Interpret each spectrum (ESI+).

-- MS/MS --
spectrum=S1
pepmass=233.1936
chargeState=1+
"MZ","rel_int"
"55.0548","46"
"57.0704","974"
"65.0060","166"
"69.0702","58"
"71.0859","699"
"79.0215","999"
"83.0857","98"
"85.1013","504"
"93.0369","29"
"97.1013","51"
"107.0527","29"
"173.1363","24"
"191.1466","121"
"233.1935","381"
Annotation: Ion C13H29OS+, likely [M+H]+ of C13H28OS; structure open. RT = 261 s.
Structure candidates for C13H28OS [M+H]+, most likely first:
1-methylsulfinyldodecane, CCCCCCCCCCCCS(C)=O: 47%
other: 53%
Peak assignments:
m/z 55.0548 C4H7+
m/z 57.0704 C4H9+
m/z 65.0060 CH5OS+
m/z 69.0702 C5H9+
m/z 71.0859 C5H11+
m/z 79.0215 C2H7OS+
m/z 83.0857 C6H11+
m/z 85.1013 C6H13+
m/z 97.1013 C7H13+
m/z 191.1466 C10H23OS+ loss of C3H6
m/z 233.1935 C13H29OS+ (precursor)

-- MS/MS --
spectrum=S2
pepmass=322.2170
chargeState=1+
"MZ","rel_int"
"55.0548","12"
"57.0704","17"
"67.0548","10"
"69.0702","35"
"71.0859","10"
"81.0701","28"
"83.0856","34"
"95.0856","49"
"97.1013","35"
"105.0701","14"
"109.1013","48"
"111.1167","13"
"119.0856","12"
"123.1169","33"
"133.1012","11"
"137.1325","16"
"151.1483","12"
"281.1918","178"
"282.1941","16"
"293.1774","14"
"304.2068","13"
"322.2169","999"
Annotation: Best ion formula, uncertain: C22H28NO+. RT = 265 s.
Peak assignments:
m/z 55.0548 C4H7+
m/z 57.0704 C4H9+
m/z 67.0548 C5H7+
m/z 69.0702 C5H9+
m/z 71.0859 C5H11+
m/z 81.0701 C6H9+
m/z 83.0856 C6H11+
m/z 95.0856 C7H11+
m/z 97.1013 C7H13+
m/z 105.0701 C8H9+
m/z 109.1013 C8H13+
m/z 111.1167 C8H15+
m/z 119.0856 C9H11+
m/z 123.1169 C9H15+
m/z 133.1012 C10H13+
m/z 137.1325 C10H17+
m/z 151.1483 C11H19+
m/z 281.1918 C20H25O+ loss of C2H3N
m/z 304.2068 C22H26N+ loss of H2O
m/z 322.2169 C22H28NO+ (precursor)

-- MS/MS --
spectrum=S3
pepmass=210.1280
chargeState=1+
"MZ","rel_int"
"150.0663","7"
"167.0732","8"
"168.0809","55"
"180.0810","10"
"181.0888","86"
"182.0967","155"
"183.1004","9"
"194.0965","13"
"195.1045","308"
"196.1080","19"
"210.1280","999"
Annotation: Ion C15H16N+, likely [M+H]+ of C15H15N; structure open. Likely class: Indoles and derivatives. RT = 268 s.
Peak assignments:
m/z 168.0809 C12H10N+ loss of C3H6
m/z 181.0888 C13H11N+•
m/z 182.0967 C13H12N+ loss of C2H4
m/z 194.0965 C14H12N+ loss of CH4
m/z 195.1045 C14H13N+•
m/z 210.1280 C15H16N+ (precursor)

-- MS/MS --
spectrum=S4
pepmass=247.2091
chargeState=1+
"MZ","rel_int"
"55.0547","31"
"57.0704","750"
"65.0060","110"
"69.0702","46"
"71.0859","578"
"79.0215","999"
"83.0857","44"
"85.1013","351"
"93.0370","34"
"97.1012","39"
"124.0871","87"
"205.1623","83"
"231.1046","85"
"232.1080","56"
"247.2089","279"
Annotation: Ion C14H31OS+, likely [M+H]+ of C14H30OS; structure open. RT = 279 s.
Structure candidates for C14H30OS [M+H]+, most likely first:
1-ethylsulfinyldodecane, CCCCCCCCCCCCS(=O)CC: 47%
other: 53%
Peak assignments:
m/z 57.0704 C4H9+
m/z 65.0060 CH5OS+
m/z 69.0702 C5H9+
m/z 71.0859 C5H11+
m/z 79.0215 C2H7OS+
m/z 83.0857 C6H11+
m/z 85.1013 C6H13+
m/z 205.1623 C11H25OS+ loss of C3H6
m/z 247.2089 C14H31OS+ (precursor)

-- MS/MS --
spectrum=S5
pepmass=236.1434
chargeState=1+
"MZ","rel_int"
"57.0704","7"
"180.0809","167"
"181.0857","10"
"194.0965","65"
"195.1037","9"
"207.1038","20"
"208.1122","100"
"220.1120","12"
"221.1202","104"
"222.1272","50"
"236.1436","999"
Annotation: Ion C17H18N+, likely [M+H]+ of C17H17N; structure open. Likely class: Indoles and derivatives. RT = 284 s.
Peak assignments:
m/z 57.0704 C4H9+
m/z 180.0809 C13H10N+ loss of C4H8
m/z 194.0965 C14H12N+ loss of C3H6
m/z 207.1038 C15H13N+•
m/z 208.1122 C15H14N+ loss of C2H4
m/z 220.1120 C16H14N+ loss of CH4
m/z 221.1202 C16H15N+•
m/z 222.1272 C16H16N+ loss of CH2
m/z 236.1436 C17H18N+ (precursor)

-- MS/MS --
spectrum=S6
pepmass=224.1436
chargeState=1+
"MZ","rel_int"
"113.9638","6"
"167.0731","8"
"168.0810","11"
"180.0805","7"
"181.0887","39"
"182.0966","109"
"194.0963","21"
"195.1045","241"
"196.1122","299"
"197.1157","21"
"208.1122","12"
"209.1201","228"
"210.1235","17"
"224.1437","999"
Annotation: The ion is C16H18N+. RT = 285 s.
Peak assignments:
m/z 181.0887 C13H11N+•
m/z 182.0966 C13H12N+ loss of C3H6
m/z 194.0963 C14H12N+ loss of C2H6
m/z 195.1045 C14H13N+•
m/z 196.1122 C14H14N+ loss of C2H4
m/z 208.1122 C15H14N+ loss of CH4
m/z 209.1201 C15H15N+•
m/z 224.1437 C16H18N+ (precursor)

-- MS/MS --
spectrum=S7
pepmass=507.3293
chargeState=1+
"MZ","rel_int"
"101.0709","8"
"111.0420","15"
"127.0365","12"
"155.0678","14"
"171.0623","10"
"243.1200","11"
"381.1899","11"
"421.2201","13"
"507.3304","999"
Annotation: Ion C27H48NaO7+, likely [M+Na]+ of C27H48O7; structure open. Likely class: Benzene and substituted derivatives. RT = 287 s.
Structure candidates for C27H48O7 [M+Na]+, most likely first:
CCCCCCC(C)(C)c1ccc(OCCOCCOCCOCCOCCOCCO)cc1: 48%
CCC(C)(C)CC(C)(C)c1ccc(OCCOCCOCCOCCOCCOCCO)cc1 (in silico): 3%
other: 49%
Peak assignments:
m/z 111.0420 C4H8NaO2+
m/z 127.0365 C4H8NaO3+
m/z 155.0678 C6H12NaO3+
m/z 171.0623 C6H12NaO4+
m/z 243.1200 C10H20NaO5+
m/z 381.1899 C18H30NaO7+
m/z 421.2201 C21H34NaO7+ loss of C6H14
m/z 507.3304 C27H48NaO7+ (precursor)

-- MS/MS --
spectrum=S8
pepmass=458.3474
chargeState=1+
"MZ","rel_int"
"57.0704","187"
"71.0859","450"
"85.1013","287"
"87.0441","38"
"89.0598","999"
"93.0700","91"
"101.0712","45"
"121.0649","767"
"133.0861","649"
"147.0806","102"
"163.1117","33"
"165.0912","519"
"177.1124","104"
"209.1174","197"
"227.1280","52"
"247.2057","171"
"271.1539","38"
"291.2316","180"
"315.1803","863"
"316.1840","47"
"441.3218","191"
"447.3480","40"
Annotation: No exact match. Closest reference: MG 18:3 ([M+NH4]+ 370.2952), shifted by +88.0524 (+C4H8O2). So [M+NH4]+ of C25H44O6. The formula is firmer than the structure. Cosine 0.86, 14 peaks. RT = 288 s.
Peak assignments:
m/z 57.0704 C4H9+
m/z 71.0859 C5H11+
m/z 85.1013 C6H13+
m/z 93.0700 C7H9+
m/z 121.0649 C8H9O+
m/z 147.0806 C10H11O+
m/z 165.0912 C10H13O2+
m/z 209.1174 C12H17O3+
m/z 227.1280 C12H19O4+
m/z 247.2057 C17H27O+
m/z 271.1539 C14H23O5+
m/z 315.1803 C16H27O6+

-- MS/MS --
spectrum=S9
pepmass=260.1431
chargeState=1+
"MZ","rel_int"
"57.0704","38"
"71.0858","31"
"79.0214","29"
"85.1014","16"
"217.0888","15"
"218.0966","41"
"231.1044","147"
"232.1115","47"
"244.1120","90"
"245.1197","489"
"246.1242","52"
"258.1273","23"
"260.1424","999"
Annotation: Ion C19H18N+, likely [M+H]+ of C19H17N; structure open. RT = 295 s.
Peak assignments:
m/z 57.0704 C4H9+
m/z 71.0858 C5H11+
m/z 218.0966 C16H12N+ loss of C3H6
m/z 231.1044 C17H13N+•
m/z 232.1115 C17H14N+ loss of C2H4
m/z 244.1120 C18H14N+ loss of CH4
m/z 245.1197 C18H15N+•
m/z 260.1424 C19H18N+ (precursor)

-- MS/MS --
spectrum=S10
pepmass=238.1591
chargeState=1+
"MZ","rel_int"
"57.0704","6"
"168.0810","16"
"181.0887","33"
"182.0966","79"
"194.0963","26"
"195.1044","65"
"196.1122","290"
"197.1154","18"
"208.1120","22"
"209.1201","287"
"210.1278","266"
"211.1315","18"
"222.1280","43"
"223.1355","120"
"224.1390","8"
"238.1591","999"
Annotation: Ion C17H20N+, likely [M+H]+ of C17H19N; structure open. RT = 296 s.
Peak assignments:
m/z 168.0810 C12H10N+ loss of C5H10
m/z 181.0887 C13H11N+•
m/z 182.0966 C13H12N+ loss of C4H8
m/z 194.0963 C14H12N+ loss of C3H8
m/z 195.1044 C14H13N+•
m/z 196.1122 C14H14N+ loss of C3H6
m/z 208.1120 C15H14N+ loss of C2H6
m/z 209.1201 C15H15N+•
m/z 210.1278 C15H16N+ loss of C2H4
m/z 222.1280 C16H16N+ loss of CH4
m/z 223.1355 C16H17N+•
m/z 238.1591 C17H20N+ (precursor)

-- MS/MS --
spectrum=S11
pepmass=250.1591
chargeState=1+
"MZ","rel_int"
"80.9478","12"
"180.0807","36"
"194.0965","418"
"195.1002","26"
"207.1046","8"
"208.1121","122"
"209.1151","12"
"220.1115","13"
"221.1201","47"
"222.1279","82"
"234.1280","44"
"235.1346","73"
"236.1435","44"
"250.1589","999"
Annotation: Ion C18H20N+, likely [M+H]+ of C18H19N; structure open. RT = 296 s.
Peak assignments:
m/z 180.0807 C13H10N+ loss of C5H10
m/z 194.0965 C14H12N+ loss of C4H8
m/z 208.1121 C15H14N+ loss of C3H6
m/z 221.1201 C16H15N+•
m/z 222.1279 C16H16N+ loss of C2H4
m/z 234.1280 C17H16N+ loss of CH4
m/z 235.1346 C17H17N+•
m/z 236.1435 C17H18N+ loss of CH2
m/z 250.1589 C18H20N+ (precursor)

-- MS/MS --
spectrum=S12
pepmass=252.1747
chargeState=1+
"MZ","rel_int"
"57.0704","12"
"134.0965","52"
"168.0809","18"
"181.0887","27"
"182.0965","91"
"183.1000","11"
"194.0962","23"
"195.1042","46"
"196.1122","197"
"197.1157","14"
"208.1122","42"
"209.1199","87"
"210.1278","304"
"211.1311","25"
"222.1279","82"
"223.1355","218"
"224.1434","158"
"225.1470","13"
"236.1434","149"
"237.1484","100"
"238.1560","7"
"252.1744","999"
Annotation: Ion C18H22N+, likely [M+H]+ of C18H21N; structure open. RT = 307 s.
Peak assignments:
m/z 134.0965 C9H12N+
m/z 168.0809 C12H10N+ loss of C6H12
m/z 182.0965 C13H12N+ loss of C5H10
m/z 194.0962 C14H12N+ loss of C4H10
m/z 195.1042 C14H13N+•
m/z 196.1122 C14H14N+ loss of C4H8
m/z 208.1122 C15H14N+ loss of C3H8
m/z 209.1199 C15H15N+•
m/z 210.1278 C15H16N+ loss of C3H6
m/z 222.1279 C16H16N+ loss of C2H6
m/z 223.1355 C16H17N+•
m/z 224.1434 C16H18N+ loss of C2H4
m/z 236.1434 C17H18N+ loss of CH4
m/z 252.1744 C18H22N+ (precursor)

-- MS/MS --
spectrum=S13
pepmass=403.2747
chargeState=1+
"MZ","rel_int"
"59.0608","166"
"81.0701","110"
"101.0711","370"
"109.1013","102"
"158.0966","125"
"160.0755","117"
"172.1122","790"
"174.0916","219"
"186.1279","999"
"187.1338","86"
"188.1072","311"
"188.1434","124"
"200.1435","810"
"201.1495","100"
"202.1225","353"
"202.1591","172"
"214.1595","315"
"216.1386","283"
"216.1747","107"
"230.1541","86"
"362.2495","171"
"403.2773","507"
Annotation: Ion C27H35N2O+, likely [M+H]+ of C27H34N2O; structure open. RT = 313 s.
Structure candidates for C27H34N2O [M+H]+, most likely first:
COc1c(Cc2cc3c4c(c2C)CCCN4CCC3)cc2c3c1CCCN3CCC2: 29%
CCCc1cn(CCCn2cc(CCC)c3cc(OC)ccc32)c2ccc(C)cc12: 12%
other: 59%
Peak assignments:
m/z 59.0608 C2H7N2+
m/z 81.0701 C6H9+
m/z 101.0711 C4H9N2O+
m/z 109.1013 C8H13+
m/z 158.0966 C11H12N+
m/z 160.0755 C10H10NO+
m/z 172.1122 C12H14N+
m/z 174.0916 C11H12NO+
m/z 186.1279 C13H16N+
m/z 188.1072 C12H14NO+
m/z 188.1434 C13H18N+
m/z 200.1435 C14H18N+
m/z 202.1225 C13H16NO+
m/z 202.1591 C14H20N+
m/z 214.1595 C15H20N+
m/z 216.1386 C14H18NO+
m/z 216.1747 C15H22N+
m/z 230.1541 C15H20NO+
m/z 362.2495 C25H32NO+ loss of C2H3N
m/z 403.2773 C27H35N2O+ (precursor)

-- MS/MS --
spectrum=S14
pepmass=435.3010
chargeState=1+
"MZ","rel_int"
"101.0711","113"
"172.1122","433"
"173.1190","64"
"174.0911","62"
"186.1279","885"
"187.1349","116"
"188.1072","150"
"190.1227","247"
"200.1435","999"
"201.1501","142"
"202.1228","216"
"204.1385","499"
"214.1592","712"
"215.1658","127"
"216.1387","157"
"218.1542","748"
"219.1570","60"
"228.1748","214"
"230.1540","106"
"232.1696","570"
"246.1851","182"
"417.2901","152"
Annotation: Best ion formula, uncertain: C28H39N2O2+. RT = 321 s.
Peak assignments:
m/z 101.0711 C4H9N2O+
m/z 172.1122 C12H14N+
m/z 174.0911 C11H12NO+
m/z 186.1279 C13H16N+
m/z 187.1349 C13H17N+•
m/z 188.1072 C12H14NO+
m/z 190.1227 C12H16NO+
m/z 200.1435 C14H18N+
m/z 202.1228 C13H16NO+
m/z 204.1385 C13H18NO+
m/z 214.1592 C15H20N+
m/z 215.1658 C15H21N+•
m/z 216.1387 C14H18NO+
m/z 218.1542 C14H20NO+
m/z 228.1748 C16H22N+
m/z 230.1540 C15H20NO+
m/z 232.1696 C15H22NO+
m/z 246.1851 C16H24NO+
m/z 417.2901 C28H37N2O+ loss of H2O

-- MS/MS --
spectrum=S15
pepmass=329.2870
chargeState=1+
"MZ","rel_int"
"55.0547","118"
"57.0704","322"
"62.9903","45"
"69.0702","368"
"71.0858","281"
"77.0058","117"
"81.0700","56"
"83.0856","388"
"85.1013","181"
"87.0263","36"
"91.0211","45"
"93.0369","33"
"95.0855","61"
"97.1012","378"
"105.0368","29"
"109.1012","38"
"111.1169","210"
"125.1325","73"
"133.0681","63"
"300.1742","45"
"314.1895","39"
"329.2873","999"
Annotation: Precursor ion composition C20H41OS+; no structure assigned. RT = 343 s.
Peak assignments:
m/z 55.0547 C4H7+
m/z 57.0704 C4H9+
m/z 62.9903 CH3OS+
m/z 69.0702 C5H9+
m/z 71.0858 C5H11+
m/z 77.0058 C2H5OS+
m/z 81.0700 C6H9+
m/z 83.0856 C6H11+
m/z 85.1013 C6H13+
m/z 87.0263 C4H7S+
m/z 91.0211 C3H7OS+
m/z 93.0369 C3H9OS+
m/z 95.0855 C7H11+
m/z 97.1012 C7H13+
m/z 105.0368 C4H9OS+
m/z 109.1012 C8H13+
m/z 111.1169 C8H15+
m/z 125.1325 C9H17+
m/z 133.0681 C6H13OS+
m/z 329.2873 C20H41OS+ (precursor)

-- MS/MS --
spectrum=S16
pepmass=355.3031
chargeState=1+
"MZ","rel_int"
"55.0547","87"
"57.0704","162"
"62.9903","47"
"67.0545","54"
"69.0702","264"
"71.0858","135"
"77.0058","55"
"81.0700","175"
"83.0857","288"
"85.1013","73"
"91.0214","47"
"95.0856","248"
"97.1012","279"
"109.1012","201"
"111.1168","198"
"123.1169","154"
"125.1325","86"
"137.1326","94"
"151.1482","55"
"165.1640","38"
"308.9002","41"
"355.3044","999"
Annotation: Formula only (level 4): C22H42OS, [M+H]+. RT = 348 s.
Peak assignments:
m/z 55.0547 C4H7+
m/z 57.0704 C4H9+
m/z 62.9903 CH3OS+
m/z 67.0545 C5H7+
m/z 69.0702 C5H9+
m/z 71.0858 C5H11+
m/z 77.0058 C2H5OS+
m/z 81.0700 C6H9+
m/z 83.0857 C6H11+
m/z 85.1013 C6H13+
m/z 91.0214 C3H7OS+
m/z 95.0856 C7H11+
m/z 97.1012 C7H13+
m/z 109.1012 C8H13+
m/z 111.1168 C8H15+
m/z 123.1169 C9H15+
m/z 125.1325 C9H17+
m/z 137.1326 C10H17+
m/z 151.1482 C11H19+
m/z 165.1640 C12H21+
m/z 355.3044 C22H43OS+ (precursor)

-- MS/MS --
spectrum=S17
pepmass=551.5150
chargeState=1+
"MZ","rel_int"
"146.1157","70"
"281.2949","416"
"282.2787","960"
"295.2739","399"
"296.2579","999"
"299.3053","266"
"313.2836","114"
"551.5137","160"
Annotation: Best ion formula, uncertain: C34H67N2O3+. RT = 377 s.
Peak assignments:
m/z 281.2949 C18H37N2+
m/z 282.2787 C18H36NO+
m/z 295.2739 C18H35N2O+
m/z 296.2579 C18H34NO2+
m/z 299.3053 C18H39N2O+
m/z 313.2836 C18H37N2O2+
m/z 551.5137 C34H67N2O3+ (precursor)

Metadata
Source given for the study: environmental samples
Instrument: Q Exactive
Preparation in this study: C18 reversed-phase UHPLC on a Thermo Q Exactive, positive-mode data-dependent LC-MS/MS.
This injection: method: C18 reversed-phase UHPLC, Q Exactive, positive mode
Project: EMP 500 Metabolomics
Repository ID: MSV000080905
